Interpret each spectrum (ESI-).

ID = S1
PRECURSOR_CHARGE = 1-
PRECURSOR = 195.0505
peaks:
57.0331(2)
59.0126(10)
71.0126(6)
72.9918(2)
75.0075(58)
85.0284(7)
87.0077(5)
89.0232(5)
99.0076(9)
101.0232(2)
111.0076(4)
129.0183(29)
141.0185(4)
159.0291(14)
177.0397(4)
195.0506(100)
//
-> Formula C6H12O7, ion [M-H]-. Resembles Gluconic acid (O=C(O)C(O)C(O)C(O)C(O)CO) but not peak for peak; possibly an isomer. Compound class: Organic oxygen compounds > Organooxygen compounds. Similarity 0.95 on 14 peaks. RT 9.4 min. Collision energy 30.

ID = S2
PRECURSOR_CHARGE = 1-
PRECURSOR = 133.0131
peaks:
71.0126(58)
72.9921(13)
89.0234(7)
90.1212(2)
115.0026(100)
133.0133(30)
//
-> Ion formula C4H5O5-; adduct and structure open. RT 9.4 min. Collision energy 30.

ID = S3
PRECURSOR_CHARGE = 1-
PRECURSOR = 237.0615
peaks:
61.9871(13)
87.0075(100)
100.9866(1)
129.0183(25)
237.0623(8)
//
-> Ion formula C8H13O8-; adduct and structure open. RT 9.4 min. Collision energy 30.

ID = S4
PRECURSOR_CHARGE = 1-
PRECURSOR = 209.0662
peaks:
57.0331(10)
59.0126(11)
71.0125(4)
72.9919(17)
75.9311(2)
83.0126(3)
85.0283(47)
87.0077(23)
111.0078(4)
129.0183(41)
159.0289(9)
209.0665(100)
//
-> Main product ions: 129.0183 C5H5O4-, 85.0283 C4H5O2-. Ion formula C7H13O7-; adduct and structure open. RT 9.4 min. Collision energy 30.

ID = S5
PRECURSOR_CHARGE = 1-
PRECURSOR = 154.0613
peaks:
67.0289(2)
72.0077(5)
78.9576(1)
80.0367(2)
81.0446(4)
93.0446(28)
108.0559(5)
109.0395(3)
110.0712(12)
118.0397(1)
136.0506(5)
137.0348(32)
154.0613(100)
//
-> Level 2: histidine | C6H9N3O2 | [M-H]- | NC(Cc1cnc[nH]1)C(=O)O. Compound class: Carboxylic acids and derivatives. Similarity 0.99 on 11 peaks. RT 9.4 min. Collision energy 30.

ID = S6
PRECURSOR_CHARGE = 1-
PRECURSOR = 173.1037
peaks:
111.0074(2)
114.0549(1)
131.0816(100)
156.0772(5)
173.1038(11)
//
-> Assigned ions: 156.0772 C6H10N3O2-, 131.0816 C5H11N2O2-. Best structure, with high confidence: Arginine, NC(N)=NCCCC(N)C(=O)O (C6H14N4O2, [M-H]-). Class: Carboxylic acids and derivatives. RT 9.4 min. Collision energy 30.
Ranked candidates for C6H14N4O2 [M-H]-: Arginine, NC(N)=NCCCC(N)C(=O)O: 0.92; other: 0.08

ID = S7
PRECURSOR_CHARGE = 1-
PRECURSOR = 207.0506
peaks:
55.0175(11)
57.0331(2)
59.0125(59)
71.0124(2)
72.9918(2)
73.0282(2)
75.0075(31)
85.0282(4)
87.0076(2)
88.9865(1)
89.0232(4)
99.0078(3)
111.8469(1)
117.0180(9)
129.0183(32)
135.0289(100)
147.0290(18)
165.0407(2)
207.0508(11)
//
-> Assigned ions: 135.0289 C4H7O5-, 129.0183 C5H5O4-, 59.0125 C2H3O2-. Ion formula C7H11O7-; adduct and structure open. RT 9.4 min. Collision energy 30.

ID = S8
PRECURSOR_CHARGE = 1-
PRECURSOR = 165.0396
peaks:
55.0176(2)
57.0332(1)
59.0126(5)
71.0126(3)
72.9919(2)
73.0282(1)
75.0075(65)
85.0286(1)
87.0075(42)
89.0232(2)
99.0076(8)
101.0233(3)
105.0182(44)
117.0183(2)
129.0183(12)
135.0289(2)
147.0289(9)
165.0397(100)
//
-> Ion formula C5H9O6-; adduct and structure open. Class: Organooxygen compounds. RT 9.4 min. Collision energy 30.

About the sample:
Species: Arabidopsis thaliana
Acquired on: Thermo Q Exactive HF hybrid Orbitrap
Preparation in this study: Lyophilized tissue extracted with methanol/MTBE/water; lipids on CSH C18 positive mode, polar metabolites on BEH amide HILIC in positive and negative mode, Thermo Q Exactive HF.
Method: HILIC amide, negative mode
Material: plant tissue
Title: Arabidopsis Nit1 knockout metabolomics
Repository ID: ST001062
